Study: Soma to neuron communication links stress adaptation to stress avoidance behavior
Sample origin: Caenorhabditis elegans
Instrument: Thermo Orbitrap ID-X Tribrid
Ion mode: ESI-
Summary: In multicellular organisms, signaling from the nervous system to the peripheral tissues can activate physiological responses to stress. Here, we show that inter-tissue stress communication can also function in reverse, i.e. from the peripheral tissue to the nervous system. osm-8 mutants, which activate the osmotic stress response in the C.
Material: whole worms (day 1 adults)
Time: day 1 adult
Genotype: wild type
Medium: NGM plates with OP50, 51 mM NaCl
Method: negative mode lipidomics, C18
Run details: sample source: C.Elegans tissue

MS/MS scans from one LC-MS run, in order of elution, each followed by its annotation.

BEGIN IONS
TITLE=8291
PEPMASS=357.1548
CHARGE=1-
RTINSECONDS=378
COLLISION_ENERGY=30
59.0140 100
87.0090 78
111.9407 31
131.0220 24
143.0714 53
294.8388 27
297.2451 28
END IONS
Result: Composition C17H25O8-; not identified further. (p = 0.96).
Assigned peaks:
m/z 59.0140 C2H3O2-
m/z 87.0090 C3H3O3-
m/z 143.0714 C7H11O3-

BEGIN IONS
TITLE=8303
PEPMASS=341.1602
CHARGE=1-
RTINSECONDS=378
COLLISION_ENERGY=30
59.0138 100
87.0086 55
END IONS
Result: Composition C17H25O7-; not identified further. (p = 0.99).
Assigned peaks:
m/z 59.0138 C2H3O2-
m/z 87.0086 C3H3O3-

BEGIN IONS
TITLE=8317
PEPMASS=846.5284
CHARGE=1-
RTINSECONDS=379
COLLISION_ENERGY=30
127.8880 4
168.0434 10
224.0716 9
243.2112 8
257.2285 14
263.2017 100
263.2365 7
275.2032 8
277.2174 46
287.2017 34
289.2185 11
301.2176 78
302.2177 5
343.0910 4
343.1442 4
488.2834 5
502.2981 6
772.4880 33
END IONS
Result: Level 3: PC 37:8 | C45H74NO8P | [M+CH3COO]-.
Assigned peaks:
m/z 168.0434 C4H11NO4P-
m/z 224.0716 C14H10NO2-
m/z 243.2112 C18H27-
m/z 263.2017 C17H27O2-
m/z 277.2174 C18H29O2-
m/z 287.2017 C19H27O2-
m/z 301.2176 C20H29O2-

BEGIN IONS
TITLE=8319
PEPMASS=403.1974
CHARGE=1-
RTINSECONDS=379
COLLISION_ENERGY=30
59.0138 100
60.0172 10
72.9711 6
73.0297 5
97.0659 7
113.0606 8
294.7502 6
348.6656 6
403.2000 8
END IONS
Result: Composition C19H31O9-; not identified further. (p = 0.99).
Assigned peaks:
m/z 59.0138 C2H3O2-
m/z 73.0297 C3H5O2-
m/z 97.0659 C6H9O-
m/z 113.0606 C6H9O2-
m/z 403.2000 C19H31O9- precursor

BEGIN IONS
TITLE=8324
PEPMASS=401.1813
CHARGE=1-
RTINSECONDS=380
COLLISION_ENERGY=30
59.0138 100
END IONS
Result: Composition C19H29O9-; not identified further. (p = 0.96).
Assigned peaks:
m/z 59.0138 C2H3O2-

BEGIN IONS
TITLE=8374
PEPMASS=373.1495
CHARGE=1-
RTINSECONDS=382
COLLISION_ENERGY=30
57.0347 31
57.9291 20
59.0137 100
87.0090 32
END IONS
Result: Composition C17H25O9-; not identified further. (p = 0.91).
Assigned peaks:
m/z 57.0347 C3H5O-
m/z 59.0137 C2H3O2-
m/z 87.0090 C3H3O3-

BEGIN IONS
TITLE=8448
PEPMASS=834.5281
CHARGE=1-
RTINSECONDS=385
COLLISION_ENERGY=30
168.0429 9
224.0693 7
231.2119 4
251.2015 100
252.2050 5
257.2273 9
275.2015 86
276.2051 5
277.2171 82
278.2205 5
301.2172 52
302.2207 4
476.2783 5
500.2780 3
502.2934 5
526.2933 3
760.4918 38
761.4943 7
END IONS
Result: phosphatidylcholine; PC 36:7; C44H74NO8P; [M+CH3COO]-. Sum composition; the individual chains are not resolved.
Assigned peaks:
m/z 168.0429 C4H11NO4P-
m/z 224.0693 C7H15NO5P-
m/z 251.2015 C16H27O2-
m/z 257.2273 C19H29-
m/z 275.2015 C18H27O2-
m/z 277.2171 C18H29O2-
m/z 301.2172 C20H29O2-
m/z 476.2783 C23H43NO7P-
m/z 502.2934 C25H45NO7P-
m/z 760.4918 C43H71NO8P- loss of C3H6O2

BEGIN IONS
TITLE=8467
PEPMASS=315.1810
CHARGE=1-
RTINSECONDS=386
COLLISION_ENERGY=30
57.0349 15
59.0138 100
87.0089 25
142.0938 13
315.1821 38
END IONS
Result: Composition C16H27O6-; not identified further. (p = 0.99).
Assigned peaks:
m/z 57.0349 C3H5O-
m/z 59.0138 C2H3O2-
m/z 87.0089 C3H3O3-
m/z 315.1821 C16H27O6- precursor

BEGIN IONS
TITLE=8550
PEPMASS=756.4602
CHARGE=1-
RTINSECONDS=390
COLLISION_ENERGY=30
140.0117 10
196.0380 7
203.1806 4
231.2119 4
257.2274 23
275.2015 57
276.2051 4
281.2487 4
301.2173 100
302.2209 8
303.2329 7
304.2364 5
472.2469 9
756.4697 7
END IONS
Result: [M-H]- of PE 18:4_20:5, C43H68NO8P (rule-based lipid annotation).
Assigned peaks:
m/z 140.0117 C2H7NO4P-
m/z 196.0380 C5H11NO5P-
m/z 203.1806 C15H23-
m/z 257.2274 C19H29-
m/z 275.2015 C18H27O2-
m/z 301.2173 C20H29O2-
m/z 303.2329 C20H31O2-
m/z 472.2469 C23H39NO7P-
m/z 756.4697 C43H67NO8P- precursor

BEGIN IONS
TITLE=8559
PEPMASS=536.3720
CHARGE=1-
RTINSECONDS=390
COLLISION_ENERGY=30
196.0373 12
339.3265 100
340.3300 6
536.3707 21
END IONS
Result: Level 3: LPE 22:0 | C27H56NO7P | [M-H]-.
Assigned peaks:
m/z 196.0373 C5H11NO5P-
m/z 339.3265 C22H43O2-
m/z 536.3707 C27H55NO7P- precursor

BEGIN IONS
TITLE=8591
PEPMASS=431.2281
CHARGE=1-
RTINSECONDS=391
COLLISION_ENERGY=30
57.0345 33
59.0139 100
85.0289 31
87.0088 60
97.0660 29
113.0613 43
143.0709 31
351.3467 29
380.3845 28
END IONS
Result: Composition C21H35O9-; not identified further. (p = 1.00).
Assigned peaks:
m/z 57.0345 C3H5O-
m/z 59.0139 C2H3O2-
m/z 85.0289 C4H5O2-
m/z 87.0088 C3H3O3-
m/z 97.0660 C6H9O-
m/z 113.0613 C6H9O2-
m/z 143.0709 C7H11O3-

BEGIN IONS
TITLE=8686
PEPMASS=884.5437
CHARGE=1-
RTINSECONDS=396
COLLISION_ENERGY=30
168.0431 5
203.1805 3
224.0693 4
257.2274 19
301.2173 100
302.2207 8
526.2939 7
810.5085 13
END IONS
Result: phosphatidylcholine; PC 20:5_20:5; C48H76NO8P; [M+CH3COO]-.
Assigned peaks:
m/z 168.0431 C4H11NO4P-
m/z 257.2274 C19H29-
m/z 301.2173 C20H29O2-
m/z 526.2939 C27H45NO7P-
m/z 810.5085 C47H73NO8P- loss of C3H6O2

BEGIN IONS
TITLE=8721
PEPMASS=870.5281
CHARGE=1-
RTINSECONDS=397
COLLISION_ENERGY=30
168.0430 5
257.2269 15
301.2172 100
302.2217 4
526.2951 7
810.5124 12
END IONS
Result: PC 20:5_20:5, C48H76NO8P, [M+HCOO]-; phosphatidylcholine by its class-specific fragments.
Assigned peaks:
m/z 168.0430 C4H11NO4P-
m/z 257.2269 C19H29-
m/z 301.2172 C20H29O2-
m/z 526.2951 C27H45NO7P-

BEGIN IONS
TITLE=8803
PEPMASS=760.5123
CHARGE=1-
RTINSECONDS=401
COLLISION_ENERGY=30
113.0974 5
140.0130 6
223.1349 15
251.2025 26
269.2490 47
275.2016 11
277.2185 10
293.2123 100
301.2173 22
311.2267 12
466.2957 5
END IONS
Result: Tentative composition C40H75NO10P-. (p = 0.78).
Assigned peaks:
m/z 113.0974 C7H13O-
m/z 223.1349 C13H19O3-
m/z 251.2025 C16H27O2-
m/z 269.2490 C17H33O2-
m/z 275.2016 C18H27O2-
m/z 293.2123 C18H29O3-
m/z 301.2173 C20H29O2-

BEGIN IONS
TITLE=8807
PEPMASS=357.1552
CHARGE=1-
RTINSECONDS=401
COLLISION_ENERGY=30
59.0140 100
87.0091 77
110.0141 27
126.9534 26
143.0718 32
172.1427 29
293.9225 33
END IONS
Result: Composition C17H25O8-; not identified further. (p = 0.96).
Assigned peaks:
m/z 59.0140 C2H3O2-
m/z 87.0091 C3H3O3-
m/z 143.0718 C7H11O3-

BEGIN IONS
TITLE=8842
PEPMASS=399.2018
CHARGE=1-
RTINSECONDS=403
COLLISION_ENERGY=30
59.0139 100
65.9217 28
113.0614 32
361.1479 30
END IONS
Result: Composition C20H31O8-; not identified further. (p = 0.90).
Assigned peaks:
m/z 59.0139 C2H3O2-
m/z 113.0614 C6H9O2-

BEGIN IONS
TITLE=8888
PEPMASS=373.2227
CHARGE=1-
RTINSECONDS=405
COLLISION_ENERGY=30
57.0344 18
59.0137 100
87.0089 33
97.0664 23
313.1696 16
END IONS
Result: Composition C19H33O7-; not identified further. (p = 0.97).
Assigned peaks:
m/z 57.0344 C3H5O-
m/z 59.0137 C2H3O2-
m/z 87.0089 C3H3O3-
m/z 97.0664 C6H9O-

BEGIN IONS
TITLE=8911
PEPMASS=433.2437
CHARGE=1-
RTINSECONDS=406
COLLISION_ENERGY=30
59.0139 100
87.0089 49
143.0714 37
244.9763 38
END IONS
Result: Composition C21H37O9-; not identified further. This ion alone may not settle the call. (p = 0.93).
Assigned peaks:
m/z 59.0139 C2H3O2-
m/z 87.0089 C3H3O3-
m/z 143.0714 C7H11O3-

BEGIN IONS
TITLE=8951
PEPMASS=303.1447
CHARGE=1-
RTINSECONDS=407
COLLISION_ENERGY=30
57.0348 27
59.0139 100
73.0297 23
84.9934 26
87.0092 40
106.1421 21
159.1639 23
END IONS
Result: Composition C14H23O7-; not identified further. (p = 0.92).
Assigned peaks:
m/z 57.0348 C3H5O-
m/z 59.0139 C2H3O2-
m/z 73.0297 C3H5O2-
m/z 84.9934 C3HO3-
m/z 87.0092 C3H3O3-

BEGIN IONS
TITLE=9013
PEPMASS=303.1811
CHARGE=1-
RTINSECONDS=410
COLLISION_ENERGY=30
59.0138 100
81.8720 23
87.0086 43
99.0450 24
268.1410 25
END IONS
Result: Composition C15H27O6-; not identified further. (p = 0.95).
Assigned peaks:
m/z 59.0138 C2H3O2-
m/z 87.0086 C3H3O3-
m/z 99.0450 C5H7O2-
